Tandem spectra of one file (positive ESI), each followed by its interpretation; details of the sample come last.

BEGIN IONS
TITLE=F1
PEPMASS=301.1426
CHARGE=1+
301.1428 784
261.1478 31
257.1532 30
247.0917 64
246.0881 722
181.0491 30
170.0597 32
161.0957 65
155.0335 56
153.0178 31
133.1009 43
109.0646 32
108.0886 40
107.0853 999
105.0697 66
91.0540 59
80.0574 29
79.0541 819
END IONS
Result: Best ion formula, uncertain: C18H21O4+. Confidence 0.90. RT 5.2 min.
Annotated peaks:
79.0541 C6H7+
91.0540 C7H7+
105.0697 C8H9+
107.0853 C8H11+
133.1009 C10H13+
155.0335 C7H7O4+
161.0957 C11H13O+
246.0881 C14H14O4+•
301.1428 C18H21O4+ (precursor)

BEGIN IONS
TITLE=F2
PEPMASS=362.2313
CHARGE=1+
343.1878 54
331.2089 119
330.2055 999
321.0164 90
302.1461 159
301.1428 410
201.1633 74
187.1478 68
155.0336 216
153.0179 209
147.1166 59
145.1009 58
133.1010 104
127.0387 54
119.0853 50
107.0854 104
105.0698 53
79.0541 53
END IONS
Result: Composition C21H32NO4+; not identified further. Confidence 0.99. RT 5.2 min.
Annotated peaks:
79.0541 C6H7+
105.0698 C8H9+
107.0854 C8H11+
119.0853 C9H11+
127.0387 C6H7O3+
133.1010 C10H13+
145.1009 C11H13+
147.1166 C11H15+
153.0179 C7H5O4+
155.0336 C7H7O4+
187.1478 C14H19+
201.1633 C15H21+
330.2055 C20H28NO3+

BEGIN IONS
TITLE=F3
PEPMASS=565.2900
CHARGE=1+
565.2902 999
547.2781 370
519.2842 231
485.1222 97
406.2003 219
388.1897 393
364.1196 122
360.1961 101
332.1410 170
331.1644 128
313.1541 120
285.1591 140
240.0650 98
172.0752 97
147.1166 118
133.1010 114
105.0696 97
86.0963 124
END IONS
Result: Composition C32H41N2O7+; not identified further. Confidence 0.95. RT 5.3 min.
Annotated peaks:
86.0963 C5H12N+
105.0696 C8H9+
133.1010 C10H13+
147.1166 C11H15+
172.0752 C11H10NO+
240.0650 C14H10NO3+
285.1591 C17H21N2O2+
313.1541 C18H21N2O3+
331.1644 C18H23N2O4+
332.1410 C22H20O3+•
360.1961 C24H26NO2+
388.1897 C25H26NO3+
406.2003 C25H28NO4+
519.2842 C31H39N2O5+
547.2781 C32H39N2O6+
565.2902 C32H41N2O7+ (precursor)

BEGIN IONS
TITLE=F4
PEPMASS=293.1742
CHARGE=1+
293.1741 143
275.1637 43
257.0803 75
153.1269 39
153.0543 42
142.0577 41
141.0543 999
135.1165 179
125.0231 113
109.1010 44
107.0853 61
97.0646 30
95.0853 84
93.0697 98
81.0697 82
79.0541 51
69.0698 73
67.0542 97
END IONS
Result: Composition C17H25O4+; not identified further. Confidence 1.00. RT 5.3 min.
Annotated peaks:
67.0542 C5H7+
69.0698 C5H9+
79.0541 C6H7+
81.0697 C6H9+
93.0697 C7H9+
95.0853 C7H11+
107.0853 C8H11+
109.1010 C8H13+
125.0231 C6H5O3+
135.1165 C10H15+
141.0543 C7H9O3+
153.0543 C8H9O3+
275.1637 C17H23O3+
293.1741 C17H25O4+ (precursor)

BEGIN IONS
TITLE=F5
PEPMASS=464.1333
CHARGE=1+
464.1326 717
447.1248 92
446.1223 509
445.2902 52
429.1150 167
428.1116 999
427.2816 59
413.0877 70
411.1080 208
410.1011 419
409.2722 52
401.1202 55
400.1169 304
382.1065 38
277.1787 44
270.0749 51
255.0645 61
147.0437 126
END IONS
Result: Ion C25H22NO8+, likely [M+H]+ of C25H21NO8; structure open. Confidence 0.99. RT 5.3 min.
Annotated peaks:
147.0437 C9H7O2+
255.0645 C15H11O4+
270.0749 C15H12NO4+
400.1169 C24H18NO5+
410.1011 C25H16NO5+
411.1080 C22H19O8+
428.1116 C25H18NO6+
446.1223 C25H20NO7+
464.1326 C25H22NO8+ (precursor)

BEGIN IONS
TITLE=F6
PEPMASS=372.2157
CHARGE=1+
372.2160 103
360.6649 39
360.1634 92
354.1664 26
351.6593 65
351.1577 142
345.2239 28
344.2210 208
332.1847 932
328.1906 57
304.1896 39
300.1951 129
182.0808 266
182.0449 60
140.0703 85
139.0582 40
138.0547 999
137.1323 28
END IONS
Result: Best ion formula, uncertain: C22H30NO4+. Confidence 0.77. RT 5.4 min.
Annotated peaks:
138.0547 C7H8NO2+
140.0703 C7H10NO2+
182.0449 C8H8NO4+
182.0808 C9H12NO3+
300.1951 C19H26NO2+
328.1906 C20H26NO3+
332.1847 C19H26NO4+
344.2210 C21H30NO3+
372.2160 C22H30NO4+ (precursor)

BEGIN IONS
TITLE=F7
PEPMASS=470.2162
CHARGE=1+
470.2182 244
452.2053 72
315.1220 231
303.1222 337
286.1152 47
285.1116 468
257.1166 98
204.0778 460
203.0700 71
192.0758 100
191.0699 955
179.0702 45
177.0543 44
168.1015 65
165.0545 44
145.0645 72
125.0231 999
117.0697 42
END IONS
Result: Level 4: C26H31NO7 | [M+H]+. RT 5.4 min.
Annotated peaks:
117.0697 C9H9+
125.0231 C6H5O3+
145.0645 C10H9O+
165.0545 C9H9O3+
168.1015 C9H14NO2+
177.0543 C10H9O3+
179.0702 C10H11O3+
191.0699 C11H11O3+
203.0700 C12H11O3+
204.0778 C12H12O3+•
257.1166 C16H17O3+
285.1116 C17H17O4+
303.1222 C17H19O5+
315.1220 C18H19O5+
452.2053 C26H30NO6+
470.2182 C26H32NO7+ (precursor)

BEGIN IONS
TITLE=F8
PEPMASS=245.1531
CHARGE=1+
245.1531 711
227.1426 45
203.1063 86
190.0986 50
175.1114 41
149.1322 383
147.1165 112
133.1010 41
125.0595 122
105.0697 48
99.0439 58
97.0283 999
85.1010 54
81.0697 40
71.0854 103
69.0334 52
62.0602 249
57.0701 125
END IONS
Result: Composition C16H21O2+; not identified further. Confidence 0.99. RT 5.5 min.
Annotated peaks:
57.0701 C4H9+
69.0334 C4H5O+
71.0854 C5H11+
81.0697 C6H9+
85.1010 C6H13+
97.0283 C5H5O2+
99.0439 C5H7O2+
105.0697 C8H9+
125.0595 C7H9O2+
133.1010 C10H13+
147.1165 C11H15+
149.1322 C11H17+
175.1114 C12H15O+
203.1063 C13H15O2+
227.1426 C16H19O+
245.1531 C16H21O2+ (precursor)

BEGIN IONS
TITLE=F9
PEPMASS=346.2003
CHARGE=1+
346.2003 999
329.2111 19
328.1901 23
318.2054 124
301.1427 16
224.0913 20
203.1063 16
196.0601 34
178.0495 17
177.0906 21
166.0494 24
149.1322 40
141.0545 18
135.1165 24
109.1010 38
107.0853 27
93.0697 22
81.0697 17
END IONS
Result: Composition C20H28NO4+; not identified further. Confidence 1.00. RT 5.5 min.
Annotated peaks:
81.0697 C6H9+
93.0697 C7H9+
107.0853 C8H11+
109.1010 C8H13+
135.1165 C10H15+
141.0545 C7H9O3+
149.1322 C11H17+
166.0494 C8H8NO3+
177.0906 C11H13O2+
178.0495 C9H8NO3+
196.0601 C9H10NO4+
203.1063 C13H15O2+
224.0913 C11H14NO4+
301.1427 C18H21O4+
318.2054 C19H28NO3+
328.1901 C20H26NO3+
346.2003 C20H28NO4+ (precursor)

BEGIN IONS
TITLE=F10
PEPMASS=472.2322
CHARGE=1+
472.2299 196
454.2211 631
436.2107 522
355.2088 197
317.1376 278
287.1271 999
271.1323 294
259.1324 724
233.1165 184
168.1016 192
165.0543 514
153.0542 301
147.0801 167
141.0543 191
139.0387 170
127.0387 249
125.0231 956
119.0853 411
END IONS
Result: Composition C26H34NO7+; not identified further. Confidence 0.97. RT 5.7 min.
Annotated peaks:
119.0853 C9H11+
125.0231 C6H5O3+
127.0387 C6H7O3+
139.0387 C7H7O3+
141.0543 C7H9O3+
147.0801 C10H11O+
153.0542 C8H9O3+
165.0543 C9H9O3+
168.1016 C9H14NO2+
233.1165 C14H17O3+
259.1324 C16H19O3+
271.1323 C17H19O3+
287.1271 C17H19O4+
317.1376 C18H21O5+
436.2107 C26H30NO5+
454.2211 C26H32NO6+
472.2299 C26H34NO7+ (precursor)

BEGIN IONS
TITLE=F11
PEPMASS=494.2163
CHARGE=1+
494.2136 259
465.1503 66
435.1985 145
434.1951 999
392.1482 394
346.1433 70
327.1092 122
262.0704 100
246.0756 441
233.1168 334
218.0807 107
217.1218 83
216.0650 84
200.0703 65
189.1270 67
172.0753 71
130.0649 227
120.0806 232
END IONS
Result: Composition C28H32NO7+; not identified further. Confidence 0.97. RT 5.7 min.
Annotated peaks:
120.0806 C8H10N+
130.0649 C9H8N+
172.0753 C11H10NO+
189.1270 C13H17O+
200.0703 C12H10NO2+
216.0650 C12H10NO3+
217.1218 C14H17O2+
218.0807 C12H12NO3+
233.1168 C14H17O3+
246.0756 C13H12NO4+
262.0704 C13H12NO5+
327.1092 C18H17NO5+•
346.1433 C22H20NO3+
392.1482 C23H22NO5+
434.1951 C26H28NO5+
494.2136 C28H32NO7+ (precursor)

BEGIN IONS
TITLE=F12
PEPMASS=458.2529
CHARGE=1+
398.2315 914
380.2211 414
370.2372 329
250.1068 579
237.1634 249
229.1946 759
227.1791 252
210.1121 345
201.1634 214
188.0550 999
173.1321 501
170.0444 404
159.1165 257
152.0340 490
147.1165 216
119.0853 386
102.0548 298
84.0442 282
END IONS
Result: Ion C26H36NO6+, likely [M+H]+ of C26H35NO6; structure open. Confidence 0.93. RT 5.8 min.
Annotated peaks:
84.0442 C4H6NO+
102.0548 C4H8NO2+
119.0853 C9H11+
147.1165 C11H15+
152.0340 C7H6NO3+
159.1165 C12H15+
170.0444 C7H8NO4+
173.1321 C13H17+
188.0550 C7H10NO5+
201.1634 C15H21+
210.1121 C11H16NO3+
227.1791 C17H23+
229.1946 C17H25+
237.1634 C18H21+
250.1068 C13H16NO4+
370.2372 C23H32NO3+
380.2211 C24H30NO3+
398.2315 C24H32NO4+

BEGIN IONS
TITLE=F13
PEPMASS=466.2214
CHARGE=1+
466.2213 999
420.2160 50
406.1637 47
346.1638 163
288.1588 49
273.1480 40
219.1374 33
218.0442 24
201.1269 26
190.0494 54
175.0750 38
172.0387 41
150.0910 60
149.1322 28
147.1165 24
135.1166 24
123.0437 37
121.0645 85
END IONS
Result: Composition C27H32NO6+; not identified further. Confidence 0.98. RT 5.9 min.
Annotated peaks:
121.0645 C8H9O+
123.0437 C7H7O2+
135.1166 C10H15+
147.1165 C11H15+
149.1322 C11H17+
150.0910 C9H12NO+
172.0387 C10H6NO2+
175.0750 C11H11O2+
190.0494 C10H8NO3+
201.1269 C14H17O+
218.0442 C11H8NO4+
219.1374 C14H19O2+
273.1480 C17H21O3+
288.1588 C17H22NO3+
346.1638 C19H24NO5+
406.1637 C24H24NO5+
420.2160 C26H30NO4+
466.2213 C27H32NO6+ (precursor)

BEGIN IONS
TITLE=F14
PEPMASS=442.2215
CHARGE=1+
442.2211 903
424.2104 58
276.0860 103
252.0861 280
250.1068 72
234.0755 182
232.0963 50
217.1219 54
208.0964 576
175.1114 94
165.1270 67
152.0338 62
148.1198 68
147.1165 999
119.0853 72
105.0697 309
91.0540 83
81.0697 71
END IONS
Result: Composition C25H32NO6+; not identified further. Confidence 0.99. RT 5.9 min.
Annotated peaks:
81.0697 C6H9+
91.0540 C7H7+
105.0697 C8H9+
119.0853 C9H11+
147.1165 C11H15+
152.0338 C7H6NO3+
165.1270 C11H17O+
175.1114 C12H15O+
208.0964 C11H14NO3+
217.1219 C14H17O2+
232.0963 C13H14NO3+
234.0755 C12H12NO4+
250.1068 C13H16NO4+
252.0861 C12H14NO5+
276.0860 C14H14NO5+
424.2104 C25H30NO5+
442.2211 C25H32NO6+ (precursor)

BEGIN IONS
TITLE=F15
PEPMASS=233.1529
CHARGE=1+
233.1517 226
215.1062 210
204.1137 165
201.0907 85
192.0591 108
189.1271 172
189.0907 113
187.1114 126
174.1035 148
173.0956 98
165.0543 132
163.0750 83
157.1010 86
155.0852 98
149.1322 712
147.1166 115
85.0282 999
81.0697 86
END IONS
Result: Composition C15H21O2+; not identified further. Confidence 0.99. RT 5.9 min.
Annotated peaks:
81.0697 C6H9+
85.0282 C4H5O2+
147.1166 C11H15+
149.1322 C11H17+
155.0852 C12H11+
157.1010 C12H13+
163.0750 C10H11O2+
173.0956 C12H13O+
174.1035 C12H14O+•
187.1114 C13H15O+
189.0907 C12H13O2+
189.1271 C13H17O+
204.1137 C13H16O2+•
233.1517 C15H21O2+ (precursor)

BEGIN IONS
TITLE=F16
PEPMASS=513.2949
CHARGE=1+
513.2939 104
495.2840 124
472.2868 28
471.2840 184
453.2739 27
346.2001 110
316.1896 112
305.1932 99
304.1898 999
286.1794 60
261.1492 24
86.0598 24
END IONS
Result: Composition C29H41N2O6+; not identified further. Confidence 0.94. RT 6.0 min.
Annotated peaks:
286.1794 C18H24NO2+
304.1898 C18H26NO3+
316.1896 C19H26NO3+
346.2001 C20H28NO4+
471.2840 C27H39N2O5+
495.2840 C29H39N2O5+
513.2939 C29H41N2O6+ (precursor)

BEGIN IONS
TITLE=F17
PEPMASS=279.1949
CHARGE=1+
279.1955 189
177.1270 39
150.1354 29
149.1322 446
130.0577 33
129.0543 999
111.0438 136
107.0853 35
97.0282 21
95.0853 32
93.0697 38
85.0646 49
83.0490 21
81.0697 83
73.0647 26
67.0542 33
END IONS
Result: Composition C17H27O3+; not identified further. Confidence 0.99. RT 6.0 min.
Annotated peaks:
81.0697 C6H9+
85.0646 C5H9O+
111.0438 C6H7O2+
129.0543 C6H9O3+
149.1322 C11H17+
279.1955 C17H27O3+ (precursor)

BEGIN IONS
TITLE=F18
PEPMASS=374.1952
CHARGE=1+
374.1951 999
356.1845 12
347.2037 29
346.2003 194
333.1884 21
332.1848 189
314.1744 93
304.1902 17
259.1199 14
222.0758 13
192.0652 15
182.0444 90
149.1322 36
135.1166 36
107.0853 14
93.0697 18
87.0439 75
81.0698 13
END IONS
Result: Composition C21H28NO5+; not identified further. Confidence 1.00. RT 6.1 min.
Annotated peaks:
81.0698 C6H9+
87.0439 C4H7O2+
93.0697 C7H9+
107.0853 C8H11+
135.1166 C10H15+
149.1322 C11H17+
182.0444 C8H8NO4+
192.0652 C10H10NO3+
222.0758 C11H12NO4+
304.1902 C18H26NO3+
314.1744 C19H24NO3+
332.1848 C19H26NO4+
346.2003 C20H28NO4+
356.1845 C21H26NO4+
374.1951 C21H28NO5+ (precursor)

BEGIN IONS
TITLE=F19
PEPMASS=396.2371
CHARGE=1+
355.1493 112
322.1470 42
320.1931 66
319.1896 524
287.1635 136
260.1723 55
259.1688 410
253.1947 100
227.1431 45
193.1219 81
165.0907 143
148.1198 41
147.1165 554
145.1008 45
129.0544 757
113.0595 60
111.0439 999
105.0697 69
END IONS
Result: Ion C21H34NO6+, likely [M+NH4]+ of C21H30O6; structure open. Confidence 0.99. RT 6.1 min.
Annotated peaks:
105.0697 C8H9+
111.0439 C6H7O2+
113.0595 C6H9O2+
129.0544 C6H9O3+
145.1008 C11H13+
147.1165 C11H15+
165.0907 C10H13O2+
193.1219 C12H17O2+
253.1947 C19H25+
259.1688 C17H23O2+
287.1635 C18H23O3+
319.1896 C19H27O4+

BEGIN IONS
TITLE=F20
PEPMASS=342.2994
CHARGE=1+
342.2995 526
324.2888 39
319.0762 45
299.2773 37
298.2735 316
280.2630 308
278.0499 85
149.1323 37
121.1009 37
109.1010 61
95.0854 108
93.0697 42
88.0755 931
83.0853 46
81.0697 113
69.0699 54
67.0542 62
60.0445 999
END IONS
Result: Best ion formula, uncertain: C20H40NO3+. Confidence 0.81. RT 6.1 min.
Annotated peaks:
60.0445 C2H6NO+
67.0542 C5H7+
69.0699 C5H9+
81.0697 C6H9+
83.0853 C6H11+
88.0755 C4H10NO+
93.0697 C7H9+
95.0854 C7H11+
109.1010 C8H13+
280.2630 C18H34NO+
298.2735 C18H36NO2+
342.2995 C20H40NO3+ (precursor)

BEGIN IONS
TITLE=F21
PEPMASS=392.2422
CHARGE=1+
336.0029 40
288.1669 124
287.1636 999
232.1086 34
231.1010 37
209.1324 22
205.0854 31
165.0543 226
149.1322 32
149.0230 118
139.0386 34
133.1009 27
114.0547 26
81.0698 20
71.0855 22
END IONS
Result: Ion C22H34NO5+, likely [M+NH4]+ of C22H30O5; structure open. Confidence 0.96. RT 6.1 min.
Annotated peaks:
149.0230 C8H5O3+
165.0543 C9H9O3+
287.1636 C18H23O3+

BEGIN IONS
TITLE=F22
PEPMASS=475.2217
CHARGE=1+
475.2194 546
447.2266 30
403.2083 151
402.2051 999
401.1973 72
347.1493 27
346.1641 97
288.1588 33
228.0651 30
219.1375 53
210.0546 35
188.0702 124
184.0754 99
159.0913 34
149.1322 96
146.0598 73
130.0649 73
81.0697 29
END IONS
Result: Ion C28H31N2O5+, likely [M+H]+ of C28H30N2O5; structure open. Confidence 0.96. RT 6.2 min.
Annotated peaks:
130.0649 C9H8N+
146.0598 C9H8NO+
149.1322 C11H17+
184.0754 C12H10NO+
188.0702 C11H10NO2+
219.1375 C14H19O2+
346.1641 C19H24NO5+
402.2051 C26H28NO3+
475.2194 C28H31N2O5+ (precursor)

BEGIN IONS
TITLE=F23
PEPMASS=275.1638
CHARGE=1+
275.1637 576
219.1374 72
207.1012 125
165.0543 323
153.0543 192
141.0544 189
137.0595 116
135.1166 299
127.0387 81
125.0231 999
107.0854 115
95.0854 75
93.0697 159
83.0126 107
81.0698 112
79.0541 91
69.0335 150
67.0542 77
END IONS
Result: Composition C17H23O3+; not identified further. Confidence 1.00. RT 6.2 min.
Annotated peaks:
67.0542 C5H7+
69.0335 C4H5O+
79.0541 C6H7+
81.0698 C6H9+
83.0126 C4H3O2+
93.0697 C7H9+
95.0854 C7H11+
107.0854 C8H11+
125.0231 C6H5O3+
127.0387 C6H7O3+
135.1166 C10H15+
137.0595 C8H9O2+
141.0544 C7H9O3+
153.0543 C8H9O3+
165.0543 C9H9O3+
207.1012 C12H15O3+
219.1374 C14H19O2+
275.1637 C17H23O3+ (precursor)

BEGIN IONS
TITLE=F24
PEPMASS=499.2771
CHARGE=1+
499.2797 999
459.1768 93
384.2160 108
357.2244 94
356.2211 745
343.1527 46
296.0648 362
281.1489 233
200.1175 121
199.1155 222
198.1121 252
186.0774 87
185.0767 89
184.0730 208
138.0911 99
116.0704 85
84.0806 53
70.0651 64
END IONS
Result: Ion C28H39N2O6+, likely [M+H]+ of C28H38N2O6; structure open. Likely class: Carboxylic acids and derivatives. Confidence 0.93. RT 6.3 min.
Annotated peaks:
70.0651 C4H8N+
84.0806 C5H10N+
116.0704 C5H10NO2+
138.0911 C8H12NO+
184.0730 C9H12O4+•
186.0774 C11H10N2O+•
198.1121 C10H16NO3+
281.1489 C14H21N2O4+
343.1527 C20H23O5+
356.2211 C22H30NO3+
384.2160 C23H30NO4+
499.2797 C28H39N2O6+ (precursor)

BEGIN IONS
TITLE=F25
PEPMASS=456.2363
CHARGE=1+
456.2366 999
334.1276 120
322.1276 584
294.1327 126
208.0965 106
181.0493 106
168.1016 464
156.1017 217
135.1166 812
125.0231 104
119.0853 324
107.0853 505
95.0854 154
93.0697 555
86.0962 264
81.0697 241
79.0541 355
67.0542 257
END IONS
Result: Best ion formula, uncertain: C26H34NO6+. Confidence 0.88. RT 6.4 min.
Annotated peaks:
67.0542 C5H7+
79.0541 C6H7+
81.0697 C6H9+
86.0962 C5H12N+
93.0697 C7H9+
95.0854 C7H11+
107.0853 C8H11+
119.0853 C9H11+
125.0231 C6H5O3+
135.1166 C10H15+
156.1017 C8H14NO2+
168.1016 C9H14NO2+
181.0493 C9H9O4+
208.0965 C11H14NO3+
294.1327 C15H20NO5+
322.1276 C16H20NO6+
334.1276 C17H20NO6+
456.2366 C26H34NO6+ (precursor)

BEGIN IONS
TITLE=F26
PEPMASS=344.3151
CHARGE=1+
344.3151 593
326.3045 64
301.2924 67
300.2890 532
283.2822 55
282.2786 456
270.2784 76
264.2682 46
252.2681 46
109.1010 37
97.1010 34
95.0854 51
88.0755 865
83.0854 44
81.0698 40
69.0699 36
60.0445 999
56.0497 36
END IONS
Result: Ion C20H42NO3+, likely [M+H]+ of C20H41NO3; structure open. Confidence 0.70. RT 6.5 min.
Possible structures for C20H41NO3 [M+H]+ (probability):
4-(hydroxymethyl)-2-methyl-6-tetradecyl-1,3-oxazinan-5-ol, CCCCCCCCCCCCCCC1OC(C)NC(CO)C1O, p=0.39
something else, p=0.61
Annotated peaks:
60.0445 C2H6NO+
81.0698 C6H9+
83.0854 C6H11+
88.0755 C4H10NO+
95.0854 C7H11+
252.2681 C17H34N+
264.2682 C18H34N+
270.2784 C17H36NO+
282.2786 C18H36NO+
300.2890 C18H38NO2+
326.3045 C20H40NO2+
344.3151 C20H42NO3+ (precursor)

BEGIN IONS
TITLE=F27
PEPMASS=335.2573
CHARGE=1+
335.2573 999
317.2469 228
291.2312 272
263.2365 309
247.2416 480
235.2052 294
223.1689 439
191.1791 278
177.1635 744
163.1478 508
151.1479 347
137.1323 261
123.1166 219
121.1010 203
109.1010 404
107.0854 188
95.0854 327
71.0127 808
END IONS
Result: Composition C21H35O3+; not identified further. Confidence 1.00. RT 6.5 min.
Annotated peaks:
71.0127 C3H3O2+
95.0854 C7H11+
107.0854 C8H11+
109.1010 C8H13+
121.1010 C9H13+
123.1166 C9H15+
137.1323 C10H17+
151.1479 C11H19+
163.1478 C12H19+
177.1635 C13H21+
191.1791 C14H23+
223.1689 C14H23O2+
235.2052 C16H27O+
247.2416 C18H31+
263.2365 C18H31O+
291.2312 C19H31O2+
317.2469 C21H33O2+
335.2573 C21H35O3+ (precursor)

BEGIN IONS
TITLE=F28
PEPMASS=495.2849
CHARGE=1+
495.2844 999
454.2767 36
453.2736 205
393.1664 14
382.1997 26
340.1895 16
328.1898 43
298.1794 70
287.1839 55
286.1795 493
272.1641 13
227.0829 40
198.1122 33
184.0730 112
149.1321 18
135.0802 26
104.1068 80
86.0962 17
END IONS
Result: Composition C29H39N2O5+; not identified further. Confidence 0.94. RT 6.6 min.
Annotated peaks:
104.1068 C5H14NO+
135.0802 C9H11O+
184.0730 C9H12O4+•
198.1122 C10H16NO3+
286.1795 C18H24NO2+
298.1794 C19H24NO2+
328.1898 C20H26NO3+
382.1997 C23H28NO4+
453.2736 C27H37N2O4+
495.2844 C29H39N2O5+ (precursor)

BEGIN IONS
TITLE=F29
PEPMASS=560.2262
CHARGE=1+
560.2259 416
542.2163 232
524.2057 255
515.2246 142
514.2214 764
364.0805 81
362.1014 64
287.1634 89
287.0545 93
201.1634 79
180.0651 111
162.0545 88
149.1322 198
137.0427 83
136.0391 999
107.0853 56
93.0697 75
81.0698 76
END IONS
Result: Ion C32H34NO8+, likely [M+H]+ of C32H33NO8; structure open. Confidence 0.94. RT 6.6 min.
Annotated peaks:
81.0698 C6H9+
93.0697 C7H9+
107.0853 C8H11+
136.0391 C7H6NO2+
149.1322 C11H17+
162.0545 C9H8NO2+
180.0651 C9H10NO3+
201.1634 C15H21+
287.0545 C15H11O6+
287.1634 C18H23O3+
362.1014 C21H16NO5+
364.0805 C20H14NO6+
514.2214 C31H32NO6+
524.2057 C32H30NO6+
542.2163 C32H32NO7+
560.2259 C32H34NO8+ (precursor)

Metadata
Sample origin: Alternaria
Mass spectrometer: Q Exactive
Preparation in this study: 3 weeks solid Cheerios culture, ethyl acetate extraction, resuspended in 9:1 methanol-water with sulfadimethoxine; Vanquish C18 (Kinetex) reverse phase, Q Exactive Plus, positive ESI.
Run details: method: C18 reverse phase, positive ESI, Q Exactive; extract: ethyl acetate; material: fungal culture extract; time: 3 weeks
Project: Chemical and Genetic Fungal Diversity
MassIVE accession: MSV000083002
